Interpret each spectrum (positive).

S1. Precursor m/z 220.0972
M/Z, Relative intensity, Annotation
58.0657, 9, C3H8N+
90.9768, 11, 
91.0543, 2, 
119.0493, 8, C8H7O+
145.0524, 2, 
160.0760, 100, C10H10NO+
161.0793, 11, 
178.1230, 8, 
220.0973, 16, precursor
Ion formula C12H14NO3+; adduct and structure open. RT 230 s.

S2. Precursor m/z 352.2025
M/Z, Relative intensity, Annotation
90.9768, 3, 
144.0810, 9, C10H10N+
147.0443, 100, C9H7O2+
148.0477, 12, 
307.1444, 18, C19H19N2O2+
308.1479, 4, 
Ion formula probably C21H26N3O2+. RT 227 s.

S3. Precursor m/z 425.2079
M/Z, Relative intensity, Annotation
86.0968, 5, C5H12N+
90.9768, 22, 
103.1231, 4, 
145.0287, 25, C9H5O2+
147.0443, 44, C9H7O2+
177.0549, 100, C10H9O3+
178.0581, 16, 
220.9350, 15, 
249.1602, 30, C14H21N2O2+
250.1631, 5, 
279.1706, 17, C15H23N2O3+
280.1738, 3, 
288.9222, 5, 
C24H29N2O5+; most likely C24H28N2O5 as [M+H]+. No structure assigned. RT 200 s.
Candidates for C24H28N2O5 [M+H]+, with the chance of each: COc1cc(C=CC(=O)NCCCCCNC(=O)C=Cc2ccc(O)cc2)ccc1O (in silico) (0.22) | other (0.78)

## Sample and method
Species: Mus musculus
Mass spectrometer: Q Exactive
Method: C18 positive mode DDA Q Exactive
Material: feces
Study: Maternal Infant Mouse Antibiotics
